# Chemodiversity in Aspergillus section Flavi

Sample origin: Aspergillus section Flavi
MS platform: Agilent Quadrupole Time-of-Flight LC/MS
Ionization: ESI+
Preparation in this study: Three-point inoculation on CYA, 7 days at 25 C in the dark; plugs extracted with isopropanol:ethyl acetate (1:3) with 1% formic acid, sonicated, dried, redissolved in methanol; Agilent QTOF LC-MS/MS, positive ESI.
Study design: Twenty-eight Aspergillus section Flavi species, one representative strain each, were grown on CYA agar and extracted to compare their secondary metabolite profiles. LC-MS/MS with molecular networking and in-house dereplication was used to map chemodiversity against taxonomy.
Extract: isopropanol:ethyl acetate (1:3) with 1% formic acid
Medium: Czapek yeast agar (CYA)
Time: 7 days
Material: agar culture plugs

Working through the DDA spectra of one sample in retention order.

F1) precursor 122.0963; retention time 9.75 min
41.0380   13% <C3H5+ loss of C5H7N>
53.0384   6% <C4H5+ loss of C4H7N>
55.9345   8%
79.0540   17% <C6H7+ loss of C2H5N>
80.9310   8%
80.9398   8%
81.0704   15% <C6H9+ loss of C2H3N>
106.0662   12%
106.1093   1%
107.0732   28% <C7H9N+•>
107.1076   1%
107.1290   1%
120.0812   1%
122.0961   100% <C8H12N+ precursor>
Interpretation: The ion is C8H12N+. Class: Pyridines and derivatives.

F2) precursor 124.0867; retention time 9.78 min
42.0334   100% <C2H4N+ loss of C4H6N2>
42.0667   2%
51.9387   2%
64.9774   4%
83.0602   40% <C4H7N2+ loss of C2H3N>
107.0603   3%
124.0869   52% <C6H10N3+ precursor>
Interpretation: The ion is C6H10N3+.

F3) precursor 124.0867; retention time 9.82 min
42.0334   91% <C2H4N+ loss of C4H6N2>
42.0658   2%
66.0330   14% <C4H4N+ loss of C2H6N2>
67.9342   9%
83.0602   88% <C4H7N2+ loss of C2H3N>
83.1089   2%
107.0597   9% <C6H7N2+ loss of NH3>
109.0762   2%
124.0866   100% <C6H10N3+ precursor>
Interpretation: The ion is C6H10N3+.

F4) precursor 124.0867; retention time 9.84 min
42.0334   99% <C2H4N+ loss of C4H6N2>
42.0585   2%
66.0331   4% <C4H4N+ loss of C2H6N2>
67.9346   8%
83.0606   100% <C4H7N2+ loss of C2H3N>
83.0952   3%
107.0605   11% <C6H7N2+ loss of NH3>
124.0869   95% <C6H10N3+ precursor>
Interpretation: The ion is C6H10N3+.

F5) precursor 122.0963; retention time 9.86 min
41.0386   53% <C3H5+ loss of C5H7N>
42.0327   19%
52.9462   3%
53.0373   43%
65.0379   19% <C5H5+ loss of C3H7N>
66.0324   33%
66.0470   40%
77.0384   81% <C6H5+ loss of C2H7N>
78.0308   8%
79.0538   48% <C6H7+ loss of C2H5N>
79.0872   3%
81.9366   11%
88.9039   13%
91.0404   24%
92.0498   19% <C6H6N+ loss of C2H6>
92.0732   2%
106.0651   100% <C7H8N+ loss of CH4>
107.0714   2%
120.0814   26%
Interpretation: Ion C8H12N+, likely [M+H]+ of C8H11N; structure open. Class: Pyridines and derivatives.
Ranked candidates for C8H11N [M+H]+: 2,4,6-Trimethylpyridine, Cc1cc(C)nc(C)c1: 0.28 | 2,3,6-trimethylpyridine, Cc1ccc(C)c(C)n1: 0.06 | 2,3,5-Trimethylpyridine, Cc1cnc(C)c(C)c1: 0.04 | other: 0.62

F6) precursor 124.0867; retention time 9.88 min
42.0331   81% <C2H4N+ loss of C4H6N2>
42.0672   2%
59.0596   3%
66.0338   20% <C4H4N+ loss of C2H6N2>
83.0602   63% <C4H7N2+ loss of C2H3N>
107.0593   15% <C6H7N2+ loss of NH3>
124.0865   100% <C6H10N3+ precursor>
Interpretation: The ion is C6H10N3+.

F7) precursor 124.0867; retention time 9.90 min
42.0333   100% <C2H4N+ loss of C4H6N2>
42.0663   2%
64.9782   2%
66.0340   15% <C4H4N+ loss of C2H6N2>
67.9345   10%
83.0604   90% <C4H7N2+ loss of C2H3N>
107.0588   9%
124.0866   87% <C6H10N3+ precursor>
Interpretation: The ion is C6H10N3+.

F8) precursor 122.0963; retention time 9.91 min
41.0384   32% <C3H5+ loss of C5H7N>
42.0324   13%
45.9791   27%
51.0228   23% <C4H3+ loss of C4H9N>
52.0321   12%
55.9335   52%
65.0385   51% <C5H5+ loss of C3H7N>
65.0773   2%
66.0312   3%
77.0388   100% <C6H5+ loss of C2H7N>
78.0408   28%
79.0539   43% <C6H7+ loss of C2H5N>
80.0502   12% <C5H6N+ loss of C3H6>
106.0645   59% <C7H8N+ loss of CH4>
120.0800   8%
Interpretation: Ion C8H12N+, likely [M+H]+ of C8H11N; structure open. Class: Pyridines and derivatives.
Ranked candidates for C8H11N [M+H]+: 2,4,6-Trimethylpyridine, Cc1cc(C)nc(C)c1: 0.28 | 2,3,6-trimethylpyridine, Cc1ccc(C)c(C)n1: 0.06 | 2,3,5-Trimethylpyridine, Cc1cnc(C)c(C)c1: 0.04 | other: 0.62

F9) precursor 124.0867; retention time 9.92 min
40.9702   5%
42.0333   74% <C2H4N+ loss of C4H6N2>
42.0661   2%
56.9648   3%
57.9344   6%
66.0350   4%
81.9383   4%
83.0601   74% <C4H7N2+ loss of C2H3N>
83.0953   2%
99.0303   3%
107.0606   9% <C6H7N2+ loss of NH3>
124.0871   100% <C6H10N3+ precursor>
Interpretation: The ion is C6H10N3+.

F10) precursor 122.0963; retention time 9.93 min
41.0382   28% <C3H5+ loss of C5H7N>
41.0628   1%
53.0393   1%
62.9831   12%
66.0454   1%
77.0392   11% <C6H5+ loss of C2H7N>
79.0539   37% <C6H7+ loss of C2H5N>
81.0713   1%
106.0652   25% <C7H8N+ loss of CH4>
107.0726   12% <C7H9N+•>
122.0960   100% <C8H12N+ precursor>
Interpretation: Ion C8H12N+, likely [M+H]+ of C8H11N; structure open. Class: Pyridines and derivatives.
Ranked candidates for C8H11N [M+H]+: 2,4,6-Trimethylpyridine, Cc1cc(C)nc(C)c1: 0.48 | 2,3,6-trimethylpyridine, Cc1ccc(C)c(C)n1: 0.06 | other: 0.46

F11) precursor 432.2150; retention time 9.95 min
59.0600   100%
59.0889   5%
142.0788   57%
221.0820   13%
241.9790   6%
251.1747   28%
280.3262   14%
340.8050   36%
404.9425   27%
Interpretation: No confident match or formula.

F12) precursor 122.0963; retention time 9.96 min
53.0378   20% <C4H5+ loss of C4H7N>
77.0386   6% <C6H5+ loss of C2H7N>
79.0544   75% <C6H7+ loss of C2H5N>
81.0697   9% <C6H9+ loss of C2H3N>
106.0648   11% <C7H8N+ loss of CH4>
107.0721   30% <C7H9N+•>
122.0963   100% <C8H12N+ precursor>
Interpretation: Ion C8H12N+, likely [M+H]+ of C8H11N; structure open. Class: Pyridines and derivatives.
Ranked candidates for C8H11N [M+H]+: 2,4,6-Trimethylpyridine, Cc1cc(C)nc(C)c1: 0.48 | 2,3,6-trimethylpyridine, Cc1ccc(C)c(C)n1: 0.06 | other: 0.46

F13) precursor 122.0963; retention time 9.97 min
41.0379   20% <C3H5+ loss of C5H7N>
63.0253   4%
65.0382   3%
77.0387   100% <C6H5+ loss of C2H7N>
78.0336   3%
79.0539   53% <C6H7+ loss of C2H5N>
80.0497   14% <C5H6N+ loss of C3H6>
106.0652   12% <C7H8N+ loss of CH4>
107.0720   13% <C7H9N+•>
120.0812   17%
Interpretation: Ion C8H12N+, likely [M+H]+ of C8H11N; structure open. Class: Pyridines and derivatives.
Ranked candidates for C8H11N [M+H]+: 2,4,6-Trimethylpyridine, Cc1cc(C)nc(C)c1: 0.16 | 2,3,5-Trimethylpyridine, Cc1cnc(C)c(C)c1: 0.09 | 2,3,6-trimethylpyridine, Cc1ccc(C)c(C)n1: 0.09 | 2,4,5-trimethylpyridine, Cc1cc(C)c(C)cn1: 0.03 | other: 0.63

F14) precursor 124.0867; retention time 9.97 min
42.0331   100% <C2H4N+ loss of C4H6N2>
43.0291   2%
55.9349   2%
66.0337   9% <C4H4N+ loss of C2H6N2>
67.9344   3%
83.0599   61% <C4H7N2+ loss of C2H3N>
107.0601   21% <C6H7N2+ loss of NH3>
124.0867   94% <C6H10N3+ precursor>
Interpretation: The ion is C6H10N3+.

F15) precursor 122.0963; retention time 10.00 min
41.0368   5%
53.0397   2%
66.0460   3%
77.0381   13% <C6H5+ loss of C2H7N>
77.8997   2%
79.0535   7% <C6H7+ loss of C2H5N>
80.0499   6% <C5H6N+ loss of C3H6>
81.0696   6% <C6H9+ loss of C2H3N>
106.0626   9%
106.8787   1%
107.0731   24% <C7H9N+•>
120.0793   6%
122.0963   100% <C8H12N+ precursor>
Interpretation: Ion C8H12N+, likely [M+H]+ of C8H11N; structure open. Class: Pyridines and derivatives.
Ranked candidates for C8H11N [M+H]+: 2,4,6-Trimethylpyridine, Cc1cc(C)nc(C)c1: 0.48 | 2,3,6-trimethylpyridine, Cc1ccc(C)c(C)n1: 0.06 | other: 0.46

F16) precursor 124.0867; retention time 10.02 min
42.0336   100% <C2H4N+ loss of C4H6N2>
78.0337   2%
83.0601   70% <C4H7N2+ loss of C2H3N>
106.9534   4%
107.0598   10% <C6H7N2+ loss of NH3>
124.0868   56% <C6H10N3+ precursor>
Interpretation: The ion is C6H10N3+.

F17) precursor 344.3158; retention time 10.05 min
60.0441   20% <C2H6NO+>
62.0583   1%
88.0754   19% <C4H10NO+>
270.2780   2% <C17H36NO+ loss of C3H6O2>
282.2801   21%
300.2901   42% <C18H38NO2+ loss of C2H4O>
308.2928   1%
326.3038   2%
344.3167   100% <C20H42NO3+ precursor>
Interpretation: The ion is C20H42NO3+.
Ranked candidates for C20H41NO3 [M+H]+: 4-(hydroxymethyl)-2-methyl-6-tetradecyl-1,3-oxazinan-5-ol, CCCCCCCCCCCCCCC1OC(C)NC(CO)C1O: 0.39 | other: 0.61

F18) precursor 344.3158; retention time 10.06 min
41.0377   3%
42.0329   12% <C2H4N+>
43.0532   9% <C3H7+>
44.0492   6% <C2H6N+>
55.0542   14% <C4H7+>
56.0489   21% <C3H6N+>
57.0334   3%
57.0698   15% <C4H9+>
60.0442   100% <C2H6NO+>
60.0840   2%
67.0540   9% <C5H7+>
69.0700   13% <C5H9+>
70.0650   4% <C4H8N+>
71.0484   3%
71.0853   3%
79.0532   2%
81.0702   7% <C6H9+>
82.0669   2%
83.0481   5% <C5H7O+>
86.0609   4%
88.0751   8% <C4H10NO+>
93.0695   7% <C7H9+>
95.0844   2%
96.0805   2%
Interpretation: Ion C20H42NO3+, likely [M+H]+ of C20H41NO3; structure open.
Ranked candidates for C20H41NO3 [M+H]+: 4-(hydroxymethyl)-2-methyl-6-tetradecyl-1,3-oxazinan-5-ol, CCCCCCCCCCCCCCC1OC(C)NC(CO)C1O: 0.18 | other: 0.82

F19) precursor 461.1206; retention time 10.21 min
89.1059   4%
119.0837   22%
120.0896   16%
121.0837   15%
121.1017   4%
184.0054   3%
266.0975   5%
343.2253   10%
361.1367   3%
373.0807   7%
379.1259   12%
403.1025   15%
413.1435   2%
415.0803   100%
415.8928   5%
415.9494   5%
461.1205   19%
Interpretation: No confident match or formula.

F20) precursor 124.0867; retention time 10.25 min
42.0333   57% <C2H4N+ loss of C4H6N2>
42.0668   1%
45.0317   2%
53.0391   7% <C4H5+ loss of C2H5N3>
58.0638   5%
59.0305   1%
66.0334   16% <C4H4N+ loss of C2H6N2>
67.9330   6%
82.0283   6%
83.0602   52% <C4H7N2+ loss of C2H3N>
107.0600   6% <C6H7N2+ loss of NH3>
124.0868   100% <C6H10N3+ precursor>
Interpretation: The ion is C6H10N3+.

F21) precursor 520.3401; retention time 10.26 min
60.0802   7% <C3H10N+>
86.0961   27% <C5H12N+>
104.1066   3%
124.9995   11% <C2H6O4P+>
184.0730   100% <C5H15NO4P+>
Interpretation: lysophosphatidylcholine; LPC 18:2; C26H50NO7P; [M+H]+.

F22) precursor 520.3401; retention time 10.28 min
60.0808   8% <C3H10N+>
86.0964   34% <C5H12N+>
104.1070   3%
124.9996   12% <C2H6O4P+>
184.0735   100% <C5H15NO4P+>
Interpretation: lysophosphatidylcholine; LPC 18:2; C26H50NO7P; [M+H]+.
